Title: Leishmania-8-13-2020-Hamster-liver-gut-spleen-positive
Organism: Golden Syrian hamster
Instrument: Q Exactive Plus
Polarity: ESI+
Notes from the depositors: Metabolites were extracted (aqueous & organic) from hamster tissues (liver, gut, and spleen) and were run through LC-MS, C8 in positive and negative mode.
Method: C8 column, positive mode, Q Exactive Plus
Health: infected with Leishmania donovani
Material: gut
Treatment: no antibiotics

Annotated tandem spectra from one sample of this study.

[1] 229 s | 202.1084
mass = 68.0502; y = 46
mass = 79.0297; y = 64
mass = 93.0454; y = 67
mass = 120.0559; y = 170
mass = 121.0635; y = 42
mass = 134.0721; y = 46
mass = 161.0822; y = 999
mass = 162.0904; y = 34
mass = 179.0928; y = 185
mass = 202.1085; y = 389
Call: Composition C10H12N5+; not identified further. Estimated probability 1.00.
Fragment ions: 68.0502 C4H6N+ | 79.0297 C4H3N2+ | 93.0454 C5H5N2+ | 120.0559 C6H6N3+ (C4H6N2 lost) | 134.0721 C7H8N3+ (C3H4N2 lost) | 161.0822 C8H9N4+ (C2H3N lost) | 202.1085 C10H12N5+ precursor

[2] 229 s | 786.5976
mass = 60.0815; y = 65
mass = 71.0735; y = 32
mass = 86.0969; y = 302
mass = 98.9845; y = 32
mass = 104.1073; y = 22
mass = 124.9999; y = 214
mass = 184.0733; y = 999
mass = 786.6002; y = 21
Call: PC 36:2, C44H84NO8P, [M+H]+; phosphatidylcholine by its class-specific fragments.
Fragment ions: 60.0815 C3H10N+ | 86.0969 C5H12N+ | 124.9999 C2H6O4P+ | 184.0733 C5H15NO4P+ | 786.6002 C44H85NO8P+ precursor

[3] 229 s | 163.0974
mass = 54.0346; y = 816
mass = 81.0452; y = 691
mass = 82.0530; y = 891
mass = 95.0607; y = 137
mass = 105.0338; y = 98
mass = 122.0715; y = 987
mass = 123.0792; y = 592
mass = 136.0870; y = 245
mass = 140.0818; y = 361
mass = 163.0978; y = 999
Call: Composition C8H11N4+; not identified further. Estimated probability 1.00.
Fragment ions: 54.0346 C3H4N+ | 81.0452 C4H5N2+ (C4H6N2 lost) | 95.0607 C5H7N2+ (C3H4N2 lost) | 122.0715 C6H8N3+ (C2H3N lost) | 123.0792 C6H9N3+• | 136.0870 C7H10N3+ (HCN lost) | 163.0978 C8H11N4+ precursor

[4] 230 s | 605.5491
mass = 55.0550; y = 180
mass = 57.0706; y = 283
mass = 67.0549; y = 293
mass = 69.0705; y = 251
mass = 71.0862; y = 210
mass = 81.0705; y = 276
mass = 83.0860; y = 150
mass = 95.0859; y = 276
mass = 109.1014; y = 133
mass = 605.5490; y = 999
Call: Ion C39H73O4+, likely [M+H-H2O]+ of C39H74O5; structure open. Estimated probability 0.95.
Fragment ions: 55.0550 C4H7+ | 57.0706 C4H9+ | 67.0549 C5H7+ | 69.0705 C5H9+ | 71.0862 C5H11+ | 81.0705 C6H9+ | 83.0860 C6H11+ | 95.0859 C7H11+ | 109.1014 C8H13+ | 605.5490 C39H73O4+ precursor

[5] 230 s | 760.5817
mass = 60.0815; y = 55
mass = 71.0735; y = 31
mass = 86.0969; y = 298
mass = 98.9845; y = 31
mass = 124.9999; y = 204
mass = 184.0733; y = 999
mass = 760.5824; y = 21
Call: Level 3: PC 34:1 | C42H82NO8P | [M+H]+. Only the total of carbons and double bonds is known.
Fragment ions: 60.0815 C3H10N+ | 86.0969 C5H12N+ | 124.9999 C2H6O4P+ | 184.0733 C5H15NO4P+ | 760.5824 C42H83NO8P+ precursor

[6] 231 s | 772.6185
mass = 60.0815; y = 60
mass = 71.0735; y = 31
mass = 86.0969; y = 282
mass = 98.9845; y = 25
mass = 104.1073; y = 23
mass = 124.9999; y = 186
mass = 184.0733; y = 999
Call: ether phosphatidylcholine; PC O-36:2; C44H86NO7P; [M+H]+.
Fragment ions: 60.0815 C3H10N+ | 86.0969 C5H12N+ | 124.9999 C2H6O4P+ | 184.0733 C5H15NO4P+

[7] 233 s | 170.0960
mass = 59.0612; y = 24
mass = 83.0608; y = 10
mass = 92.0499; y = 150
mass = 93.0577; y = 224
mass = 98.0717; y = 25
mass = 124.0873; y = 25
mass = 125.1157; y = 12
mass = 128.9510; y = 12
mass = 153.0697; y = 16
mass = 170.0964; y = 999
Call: Composition C12H12N+; not identified further. Estimated probability 1.00.
Fragment ions: 92.0499 C6H6N+ (C6H6 lost) | 93.0577 C6H7N+• | 153.0697 C12H9+ (NH3 lost) | 170.0964 C12H12N+ precursor

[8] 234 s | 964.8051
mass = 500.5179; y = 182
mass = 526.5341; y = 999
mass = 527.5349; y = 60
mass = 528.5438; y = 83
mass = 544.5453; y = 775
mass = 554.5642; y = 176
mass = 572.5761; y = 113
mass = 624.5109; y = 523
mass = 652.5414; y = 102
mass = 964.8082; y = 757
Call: No confident match or formula.

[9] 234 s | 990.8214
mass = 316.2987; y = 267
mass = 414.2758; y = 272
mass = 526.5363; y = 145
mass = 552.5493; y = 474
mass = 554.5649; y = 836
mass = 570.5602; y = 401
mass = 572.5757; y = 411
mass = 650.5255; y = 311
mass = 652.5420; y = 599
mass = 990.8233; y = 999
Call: No confident match or formula.

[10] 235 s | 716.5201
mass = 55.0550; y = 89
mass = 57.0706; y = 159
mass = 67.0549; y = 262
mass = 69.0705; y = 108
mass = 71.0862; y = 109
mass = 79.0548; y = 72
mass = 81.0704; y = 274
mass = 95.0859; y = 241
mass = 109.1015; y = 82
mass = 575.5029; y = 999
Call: phosphatidylethanolamine; PE 34:2; C39H74NO8P; [M+H]+.
Fragment ions: 55.0550 C4H7+ | 57.0706 C4H9+ | 67.0549 C5H7+ | 69.0705 C5H9+ | 71.0862 C5H11+ | 79.0548 C6H7+ | 81.0704 C6H9+ | 95.0859 C7H11+ | 109.1015 C8H13+ | 575.5029 C37H67O4+

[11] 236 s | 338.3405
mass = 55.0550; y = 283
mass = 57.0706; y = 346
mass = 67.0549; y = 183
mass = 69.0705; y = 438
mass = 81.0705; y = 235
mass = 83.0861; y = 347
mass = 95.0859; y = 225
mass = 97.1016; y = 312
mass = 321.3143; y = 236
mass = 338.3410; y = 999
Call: [M+H]+ of FA 22:1 amide, C22H43NO; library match, given at the level the spectrum supports.
Fragment ions: 55.0550 C4H7+ | 57.0706 C4H9+ | 67.0549 C5H7+ | 69.0705 C5H9+ | 81.0705 C6H9+ | 83.0861 C6H11+ | 95.0859 C7H11+ | 97.1016 C7H13+ | 321.3143 C22H41O+ (NH3 lost) | 338.3410 C22H44NO+ precursor

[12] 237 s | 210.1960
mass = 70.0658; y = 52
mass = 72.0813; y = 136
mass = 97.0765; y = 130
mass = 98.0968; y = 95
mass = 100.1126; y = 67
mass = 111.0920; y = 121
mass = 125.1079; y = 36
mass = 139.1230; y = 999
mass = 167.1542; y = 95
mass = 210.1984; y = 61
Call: Composition C12H24N3+; not identified further. Estimated probability 0.98.
Fragment ions: 70.0658 C4H8N+ | 72.0813 C4H10N+ | 97.0765 C5H9N2+ | 98.0968 C6H12N+ | 100.1126 C6H14N+ | 111.0920 C6H11N2+ (C6H13N lost) | 139.1230 C8H15N2+ (C4H9N lost) | 167.1542 C10H19N2+ (C2H5N lost) | 210.1984 C12H24N3+ precursor
